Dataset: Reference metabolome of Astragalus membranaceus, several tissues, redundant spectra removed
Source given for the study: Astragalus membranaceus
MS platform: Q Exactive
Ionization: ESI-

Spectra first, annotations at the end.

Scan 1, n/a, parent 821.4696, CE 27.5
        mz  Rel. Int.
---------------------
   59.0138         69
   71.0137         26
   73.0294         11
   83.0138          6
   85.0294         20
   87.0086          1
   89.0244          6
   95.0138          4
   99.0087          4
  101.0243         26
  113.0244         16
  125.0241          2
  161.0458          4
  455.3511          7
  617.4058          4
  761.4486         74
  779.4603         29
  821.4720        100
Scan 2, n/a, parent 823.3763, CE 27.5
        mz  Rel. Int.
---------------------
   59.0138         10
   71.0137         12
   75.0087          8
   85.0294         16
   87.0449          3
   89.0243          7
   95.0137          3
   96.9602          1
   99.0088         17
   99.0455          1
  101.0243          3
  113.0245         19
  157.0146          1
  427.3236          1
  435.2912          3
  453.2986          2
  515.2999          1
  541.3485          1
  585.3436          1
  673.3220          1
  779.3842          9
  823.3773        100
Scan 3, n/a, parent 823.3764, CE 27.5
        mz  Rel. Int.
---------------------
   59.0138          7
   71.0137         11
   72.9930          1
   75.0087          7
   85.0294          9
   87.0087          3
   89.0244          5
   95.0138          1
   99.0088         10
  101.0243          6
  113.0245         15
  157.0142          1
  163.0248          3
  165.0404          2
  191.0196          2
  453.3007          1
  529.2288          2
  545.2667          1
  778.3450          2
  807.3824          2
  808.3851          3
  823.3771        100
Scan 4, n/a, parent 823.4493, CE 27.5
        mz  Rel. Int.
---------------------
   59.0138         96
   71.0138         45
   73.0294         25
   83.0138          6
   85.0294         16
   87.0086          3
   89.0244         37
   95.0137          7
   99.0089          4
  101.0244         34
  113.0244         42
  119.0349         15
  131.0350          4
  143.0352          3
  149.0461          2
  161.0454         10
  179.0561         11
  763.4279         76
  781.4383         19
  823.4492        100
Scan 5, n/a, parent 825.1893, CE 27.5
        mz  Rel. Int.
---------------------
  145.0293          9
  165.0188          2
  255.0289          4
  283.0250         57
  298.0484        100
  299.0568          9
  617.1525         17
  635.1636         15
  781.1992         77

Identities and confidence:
1 (821.4696): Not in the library, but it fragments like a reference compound (CC(=O)OCC1OC(OC2CCC34CC35CC(O)C3(C)C(C(C)CCC=C(C)C(=O)O)C(O)CC3(C)C5CCC4C2(C)C)C(O)C(O)C1OC1OCC(O)C(O)C1O) offset by -1.9793 = +CH2 -O. Formula C44H70O14, [M-H]-. Treat the relationship as a lead only.
Assigned peaks: 59.0138: C2H3O2-; 71.0137: C3H3O2-; 73.0294: C3H5O2-; 83.0138: C4H3O2-; 85.0294: C4H5O2-; 87.0086: C3H3O3-; 89.0244: C3H5O3-; 95.0138: C5H3O2-; 99.0087: C4H3O3-; 101.0243: C4H5O3-; 113.0244: C5H5O3-; 125.0241: C6H5O3-; 161.0458: C6H9O5-; 617.4058: C36H57O8-; 761.4486: C42H65O12- (C2H4O2 lost); 779.4603: C42H67O13- (C2H2O lost); 821.4720: C44H69O14- (precursor)
2 (823.3763): C41H59O17-; most likely C41H60O17 as [M-H]-. No structure assigned.
Assigned peaks: 59.0138: C2H3O2-; 71.0137: C3H3O2-; 75.0087: C2H3O3-; 85.0294: C4H5O2-; 87.0449: C4H7O2-; 89.0243: C3H5O3-; 95.0137: C5H3O2-; 99.0088: C4H3O3-; 99.0455: C5H7O2-; 101.0243: C4H5O3-; 113.0245: C5H5O3-; 157.0146: C6H5O5-; 427.3236: C28H43O3-; 435.2912: C29H39O3-; 585.3436: C34H49O8-; 673.3220: C36H49O12-; 823.3773: C41H59O17- (precursor)
3 (823.3764): C41H59O17-; most likely C41H60O17 as [M-H]-. No structure assigned.
Assigned peaks: 59.0138: C2H3O2-; 71.0137: C3H3O2-; 72.9930: C2HO3-; 75.0087: C2H3O3-; 85.0294: C4H5O2-; 87.0087: C3H3O3-; 89.0244: C3H5O3-; 95.0138: C5H3O2-; 99.0088: C4H3O3-; 101.0243: C4H5O3-; 113.0245: C5H5O3-; 157.0142: C6H5O5-; 163.0248: C5H7O6-; 165.0404: C5H9O6-; 191.0196: C6H7O7-; 453.3007: C29H41O4-; 529.2288: C25H37O12-; 778.3450: C39H54O16-•; 823.3771: C41H59O17- (precursor)
4 (823.4493): The ion is C43H67O15-. Likely class: Steroids and steroid derivatives.
Assigned peaks: 59.0138: C2H3O2-; 71.0138: C3H3O2-; 73.0294: C3H5O2-; 83.0138: C4H3O2-; 85.0294: C4H5O2-; 89.0244: C3H5O3-; 95.0137: C5H3O2-; 101.0244: C4H5O3-; 113.0244: C5H5O3-; 119.0349: C4H7O4-; 161.0454: C6H9O5-; 179.0561: C6H11O6-; 763.4279: C41H63O13- (C2H4O2 lost); 781.4383: C41H65O14- (C2H2O lost); 823.4492: C43H67O15- (precursor)
5 (825.1893): C39H37O20-; most likely C39H38O20 as [M-H]-. No structure assigned. Likely class: Flavonoids.
Assigned peaks: 145.0293: C9H5O2-; 298.0484: C16H10O6-•; 299.0568: C16H11O6-; 617.1525: C29H29O15-; 635.1636: C29H31O16-; 781.1992: C38H37O18- (CO2 lost)
